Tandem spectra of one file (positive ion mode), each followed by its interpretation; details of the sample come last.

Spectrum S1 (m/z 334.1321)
76.0222:9[C2H6NS+] 79.0549:6[C6H7+] 99.0446:11[C5H7O2+] 107.0860:24[C8H11+] 117.0702:9[C9H9+] 118.0324:11[C4H8NOS+] 122.0273:100[C3H8NO2S+] 132.0116:5[C4H6NO2S+] 135.0806:29[C9H11O+] 146.0272:11[C5H8NO2S+] 153.0911:27[C9H13O2+] 164.0377:68[C5H10NO3S+] 228.1053:9[C11H18NO2S+] 274.1108:28[C12H20NO4S+]
Result: Ion C14H24NO6S+, likely [M+H]+ of C14H23NO6S; structure open. Likely class: Carboxylic acids and derivatives. (p = 0.96). Elutes at 5.4 min.
Candidates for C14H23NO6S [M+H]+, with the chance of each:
- 8% CC(=O)NC(CSC1CC(=O)OC1CCCCCO)C(=O)O
- 3% CCCCC(O)C1OC(=O)CC1SCC(NC(C)=O)C(=O)O (in silico)
- 89% something else

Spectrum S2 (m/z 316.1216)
76.0223:12[C2H6NS+] 79.0549:12[C6H7+] 99.0446:17[C5H7O2+] 107.0496:9[C7H7O+] 107.0860:36[C8H11+] 117.0702:14[C9H9+] 118.0325:12[C4H8NOS+] 122.0274:100[C3H8NO2S+] 135.0807:40[C9H11O+] 146.0272:10[C5H8NO2S+] 153.0912:31[C9H13O2+] 164.0377:44[C5H10NO3S+] 228.1054:12 274.1108:26[C12H20NO4S+]
Result: Level 3: related to the [M+CH3CN+H]+ ion of 2-hydroxy-3-(10-methyl-2,7-dioxooxecan-5-yl)sulfanylpropanoic acid, CC1CCC(=O)CC(SCC(O)C(=O)O)CCC(=O)O1, with -CH2O (-30.0106 Da). Ion C14H22NO5S+, neutral C12H18O5S. The formula is firmer than the structure. Elutes at 5.4 min.

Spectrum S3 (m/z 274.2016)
93.0704:35[C7H9+] 95.0861:28[C7H11+] 99.0445:20 105.0703:20[C8H9+] 111.0808:51[C7H11O+] 119.0858:45[C9H11+] 133.1014:23[C10H13+] 139.0755:78[C8H11O2+] 147.0805:24[C10H11O+] 161.1325:33[C12H17+] 175.1482:65[C13H19+] 185.1326:20[C14H17+] 203.1432:100[C14H19O+] 221.1537:70[C14H21O2+]
Result: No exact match. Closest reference: 3alpha-hydroxyilicic acid, C=C(C(=O)O)C1CCC2(C)CCC(O)C(C)(O)C2C1 ([M+NH4]+ 286.2013), shifted by -12.0000 (-C). Formula C14H24O4, [M+NH4]+. The scaffold is a hypothesis. Elutes at 5.5 min.

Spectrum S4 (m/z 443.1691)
217.0477:4[C10H10NaO4+] 232.0708:74[C11H13NaO4+•] 233.0787:8[C11H14NaO4+] 281.1722:4 443.1702:100[C22H28NaO8+ precursor]
Result: Ion C22H28NaO8+, likely [M+Na]+ of C22H28O8; structure open. (p = 0.94). Elutes at 5.5 min.
Candidates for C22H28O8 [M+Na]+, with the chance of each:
- 18% COc1cc(CC(CO)Oc2c(OC)cc(C=CCO)cc2OC)cc(OC)c1O
- 82% something else

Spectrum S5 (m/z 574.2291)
107.0496:6[C7H7O+] 121.0287:32[C7H5O2+] 167.0704:24[C9H11O3+] 217.0859:8[C13H13O3+] 229.0860:9[C14H13O3+] 231.1013:6[C14H15O3+] 263.1067:5[C18H15O2+] 291.1015:8[C19H15O3+] 319.0964:6[C20H15O4+] 323.1278:7[C20H19O4+] 351.1228:11[C21H19O5+] 353.1021:5[C20H17O6+] 368.1256:13[C21H20O6+•] 383.1491:100[C22H23O6+]
Result: Ion C29H36NO11+, likely [M+NH4]+ of C29H32O11; structure open. (p = 0.99). Elutes at 5.5 min.
Candidates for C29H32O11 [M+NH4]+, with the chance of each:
- 25% SP(8-8)S, COc1cc(C(O)C2COC(c3cc(OC)c(O)c(OC)c3)C2COC(=O)c2ccc(O)cc2)cc(OC)c1O
- 75% something else

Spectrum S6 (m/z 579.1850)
149.0598:3[C9H9O2+] 153.0549:3[C8H9O3+] 167.0705:12[C9H11O3+] 173.0602:2[C11H9O2+] 177.0546:2[C10H9O3+] 209.0810:3[C11H13O4+] 217.0865:2[C13H13O3+] 279.1578:2[C14H24NaO4+] 307.0958:3 323.1830:4 339.1227:4 441.1524:20[C22H26NaO8+] 561.3425:3 579.1839:100[C29H32NaO11+ precursor]
Result: Ion C29H32NaO11+, likely [M+Na]+ of C29H32O11; structure open. This ion alone may not settle the call. (p = 0.93). Elutes at 5.5 min.

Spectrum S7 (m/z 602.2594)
93.0341:7[C6H5O+] 111.0446:11[C6H7O2+] 121.0288:9[C7H5O2+] 125.0600:9[C7H9O2+] 153.0548:100[C8H9O3+] 167.0705:9[C9H11O3+] 209.0810:14[C11H13O4+] 247.0968:18[C14H15O4+] 253.0861:7[C16H13O3+] 297.1122:10[C18H17O4+] 307.0966:18[C19H15O4+] 325.1073:76[C19H17O5+] 339.1230:24[C20H19O5+] 357.1335:52[C20H21O6+]
Result: Ion C31H40NO11+, likely [M+NH4]+ of C31H36O11; structure open. (p = 0.99). Elutes at 5.6 min.
Candidates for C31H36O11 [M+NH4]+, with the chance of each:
- 19% buddlenol B, COc1cc(C(O)C(CO)Oc2c(OC)cc(C3Oc4c(OC)cc(C=CCO)cc4C3CO)cc2OC)ccc1O
- 4% COC1=CC2(C=C(OC)C1=O)C(CO)C(c1ccc(O)c(OC)c1)OC2C(CO)Oc1ccc(C=CCO)cc1OC
- 4% Hedyotol C, COc1cc(C(O)C(CO)Oc2c(OC)cc(C3OCC4C(c5ccc(O)c(OC)c5)OCC34)cc2OC)ccc1O
- 73% something else

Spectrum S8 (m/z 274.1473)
76.0400:62[C2H6NO2+] 81.0706:36[C6H9+] 83.0498:7[C5H7O+] 91.0548:9[C7H7+] 93.0705:13[C7H9+] 105.0704:10[C8H9+] 107.0860:13[C8H11+] 109.1016:13[C8H13+] 123.1172:19[C9H15+] 133.1014:59[C10H13+] 151.1119:52[C10H15O+] 180.1384:98[C11H18NO+] 208.1333:9[C12H18NO2+] 226.1439:100[C12H20NO3+]
Result: Ion C13H24NO3S+, likely [M+H]+ of C13H23NO3S; structure open. (p = 0.76). Elutes at 5.6 min.
Candidates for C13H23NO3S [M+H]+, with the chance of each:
- 15% CSCCCCCCCC=CC(=O)NCC(=O)O (in silico)
- 85% something else

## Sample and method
Organism: Mus musculus
Acquired on: Q Exactive
Preparation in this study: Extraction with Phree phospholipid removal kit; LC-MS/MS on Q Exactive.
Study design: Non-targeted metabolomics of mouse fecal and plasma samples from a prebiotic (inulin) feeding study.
Sample: treatment: inulin prebiotic; extract: Phree phospholipid removal kit
Study: Plasma and Fecal Samples
Accession: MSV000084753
